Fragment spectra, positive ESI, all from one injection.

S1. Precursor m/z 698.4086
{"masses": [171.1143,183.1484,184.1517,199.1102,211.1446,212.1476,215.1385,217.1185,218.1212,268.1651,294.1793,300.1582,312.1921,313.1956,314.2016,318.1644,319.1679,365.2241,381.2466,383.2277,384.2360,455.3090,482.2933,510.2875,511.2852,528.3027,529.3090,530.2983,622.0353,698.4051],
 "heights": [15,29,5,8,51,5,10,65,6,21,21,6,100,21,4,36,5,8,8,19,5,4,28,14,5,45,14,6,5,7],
 "label": ["","C10H19N2O+","","","C11H19N2O2+","","C10H19N2O3+","","","C13H22N3O3+","","C18H22NO3+","","","","C13H24N3O6+","","","","","","","","C19H40N7O9+","C23H39N6O7+","","","","","C32H56N7O10+ (precursor)"]}
Call: Ion C32H56N7O10+, likely [M+H]+ of C32H55N7O10; structure open. Likely class: Polypeptides. Elutes at 214 s.

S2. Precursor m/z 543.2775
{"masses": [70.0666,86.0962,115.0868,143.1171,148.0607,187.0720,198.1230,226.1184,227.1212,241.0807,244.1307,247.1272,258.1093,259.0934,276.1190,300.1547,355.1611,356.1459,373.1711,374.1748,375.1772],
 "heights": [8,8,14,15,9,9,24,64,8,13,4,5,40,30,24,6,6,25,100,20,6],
 "label": ["","C5H12N+","C5H11N2O+","C7H15N2O+","","","C9H16N3O2+","C10H16N3O3+","","C10H13N2O5+","","","","","C10H18N3O6+","C13H22N3O5+","C15H23N4O6+","","C15H25N4O7+","",""]}
Call: Ion C23H39N6O9+, likely [M+H]+ of C23H38N6O9; structure open. Elutes at 186 s.

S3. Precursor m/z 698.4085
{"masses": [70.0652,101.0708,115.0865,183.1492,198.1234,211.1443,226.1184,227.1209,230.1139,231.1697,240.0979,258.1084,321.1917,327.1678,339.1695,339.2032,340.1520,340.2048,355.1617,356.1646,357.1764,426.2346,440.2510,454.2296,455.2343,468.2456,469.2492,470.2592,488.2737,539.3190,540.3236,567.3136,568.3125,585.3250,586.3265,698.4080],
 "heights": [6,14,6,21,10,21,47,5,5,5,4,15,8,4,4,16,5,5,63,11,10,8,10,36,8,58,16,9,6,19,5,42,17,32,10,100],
 "label": ["C4H8N+","C4H9N2O+","C5H11N2O+","C10H19N2O+","C9H16N3O2+","C11H19N2O2+","C10H16N3O3+","","","C11H23N2O3+","","","","","C20H23N2O3+","C16H27N4O4+","","","C15H23N4O6+","","","","C20H34N5O6+","C20H32N5O7+","","C21H34N5O7+","","C21H36N5O7+","C26H38N3O6+","","","","","","","C32H56N7O10+ (precursor)"]}
Call: Ion C32H56N7O10+, likely [M+H]+ of C32H55N7O10; structure open. Elutes at 240 s.

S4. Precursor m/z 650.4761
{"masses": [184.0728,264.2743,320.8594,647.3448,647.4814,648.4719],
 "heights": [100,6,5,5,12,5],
 "label": ["C5H15NO4P+","","","","",""]}
Call: phosphatidylcholine; PC 26:0; C34H68NO8P; [M+H]+. Elutes at 586 s.

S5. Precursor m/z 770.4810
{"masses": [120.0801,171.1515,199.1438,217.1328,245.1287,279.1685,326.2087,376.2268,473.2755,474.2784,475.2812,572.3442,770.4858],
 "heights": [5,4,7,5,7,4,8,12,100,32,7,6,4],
 "label": ["C8H10N+","","C10H19N2O2+","C13H17N2O+","C14H17N2O2+","","","C25H30NO2+","C25H37N4O5+","","","C30H46N5O6+","C40H64N7O8+ (precursor)"]}
Call: Ion C40H64N7O8+, likely [M+H]+ of C40H63N7O8; structure open. Elutes at 294 s.
Possible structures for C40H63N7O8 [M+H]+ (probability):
- 0.15 CC(C)CC(NC(=O)C(Cc1ccccc1)NC(=O)C1CCCN1C(=O)C1CCCN1C(=O)C(NC(=O)C(NC(=O)C(N)C(C)C)C(C)C)C(C)C)C(=O)O (in silico)
- 0.85 something else

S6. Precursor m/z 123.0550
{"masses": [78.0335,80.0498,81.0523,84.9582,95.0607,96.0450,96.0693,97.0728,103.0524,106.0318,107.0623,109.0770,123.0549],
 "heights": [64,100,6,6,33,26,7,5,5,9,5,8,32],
 "label": ["C5H4N+ (loss of CH3NO)","C5H6N+ (loss of HNCO)","","","C5H7N2+ (loss of CO)","C5H6NO+ (loss of HCN)","","","","","","","C6H7N2O+ (precursor)"]}
Call: Ion C6H7N2O+, likely [M+H]+ of C6H6N2O; structure open. Elutes at 22 s.
Possible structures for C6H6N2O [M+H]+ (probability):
- 0.19 4H-pyridine-4-carboxamide, NC(=O)C1C=C=NC=C1
- 0.15 Nicotinamide, NC(=O)c1cccnc1
- 0.66 something else

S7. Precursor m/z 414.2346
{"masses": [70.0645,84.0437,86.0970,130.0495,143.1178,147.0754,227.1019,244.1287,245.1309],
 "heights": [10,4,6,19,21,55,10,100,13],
 "label": ["C4H8N+","C4H6NO+","C5H12N+","C5H8NO3+","C7H15N2O+","C5H11N2O3+","C10H15N2O4+","C10H18N3O4+",""]}
Call: Ion C18H32N5O6+, likely [M+H]+ of C18H31N5O6; structure open. Elutes at 132 s.
Possible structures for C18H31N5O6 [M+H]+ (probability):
- 0.06 CC(C)CC(NC(=O)CN)C(=O)N1CCCC1C(=O)NC(CCC(N)=O)C(=O)O (in silico)
- 0.05 CCC(C)C(NC(=O)CN)C(=O)N1CCCC1C(=O)NC(CCC(N)=O)C(=O)O (in silico)
- 0.89 something else

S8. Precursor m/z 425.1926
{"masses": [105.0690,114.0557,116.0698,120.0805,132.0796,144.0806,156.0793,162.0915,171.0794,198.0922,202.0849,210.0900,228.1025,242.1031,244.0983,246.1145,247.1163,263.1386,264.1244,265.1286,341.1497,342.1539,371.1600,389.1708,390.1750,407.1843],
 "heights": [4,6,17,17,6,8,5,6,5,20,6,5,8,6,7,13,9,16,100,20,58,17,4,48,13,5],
 "label": ["C8H9+","C5H8NO2+","C5H10NO2+","C8H10N+","C9H10N+","C10H10N+","","C10H12NO+","C12H11O+","","C12H12NO2+","C14H12NO+","C14H14NO2+","C11H16NO5+","","C17H14N2+•","C11H19O6+","C14H19N2O3+","C17H16N2O+•","","C19H21N2O4+ (loss of CH8O4)","","C20H23N2O5+ (loss of 3 H2O)","C20H25N2O6+ (loss of 2 H2O)","",""]}
Call: Ion C20H29N2O8+, likely [M+H]+ of C20H28N2O8; structure open. Elutes at 204 s.
Possible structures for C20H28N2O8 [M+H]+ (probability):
- 0.19 O=C(CNC(Cc1ccccc1)C(=O)N1CCCC1C(=O)O)C(O)C(O)C(O)CO (in silico)
- 0.04 O=C(O)C1CCCN1C(=O)C(Cc1ccccc1)NCC1(O)OC(CO)C(O)C1O (in silico)
- 0.77 something else

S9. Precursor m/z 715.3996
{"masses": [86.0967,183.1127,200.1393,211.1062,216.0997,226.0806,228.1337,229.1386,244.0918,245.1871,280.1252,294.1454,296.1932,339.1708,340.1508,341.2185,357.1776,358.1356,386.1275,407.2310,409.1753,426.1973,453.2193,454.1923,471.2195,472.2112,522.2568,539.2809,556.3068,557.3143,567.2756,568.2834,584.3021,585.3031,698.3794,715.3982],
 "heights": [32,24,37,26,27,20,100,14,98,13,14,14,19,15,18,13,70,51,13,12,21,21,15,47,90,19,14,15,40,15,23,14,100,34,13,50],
 "label": ["C5H12N+","C9H15N2O2+","C9H18N3O2+","","C9H10N7+","","C10H18N3O3+","","C9H14N3O5+","C15H23N3+•","C8H18N5O6+","","C10H26N5O5+","","","","","","","C22H33NO6+•","","","","C19H28N5O8+","","","","","C24H42N7O8+","","","","","","","C31H55N8O11+ (precursor)"]}
Call: Ion C31H55N8O11+, likely [M+H]+ of C31H54N8O11; structure open. Elutes at 243 s.

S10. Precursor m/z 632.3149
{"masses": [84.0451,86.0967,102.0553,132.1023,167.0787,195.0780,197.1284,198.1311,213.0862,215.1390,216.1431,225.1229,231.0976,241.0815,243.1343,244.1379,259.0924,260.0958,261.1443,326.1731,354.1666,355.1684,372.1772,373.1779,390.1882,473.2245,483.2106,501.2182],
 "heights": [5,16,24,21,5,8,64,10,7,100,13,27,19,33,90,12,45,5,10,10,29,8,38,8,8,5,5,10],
 "label": ["C4H6NO+","C5H12N+","C4H8NO2+","C6H14NO2+","","","C10H17N2O2+","","C9H13N2O4+","C10H19N2O3+","","C11H17N2O3+","C9H15N2O5+","C10H13N2O5+","C11H19N2O4+","","C10H15N2O6+","","C11H21N2O5+","","","","","","","","","C21H33N4O10+"]}
Call: Ion C27H46N5O12+, likely [M+H]+ of C27H45N5O12; structure open. Likely class: Carboxylic acids and derivatives. Elutes at 227 s.

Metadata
Source given for the study: food metagenome
Acquired on: maXis
Method: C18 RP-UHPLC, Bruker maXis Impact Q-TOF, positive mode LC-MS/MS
Extract: ethanol
Material: food and beverage
Project: Global Foodomics dataset 3500
Keywords: food
Repository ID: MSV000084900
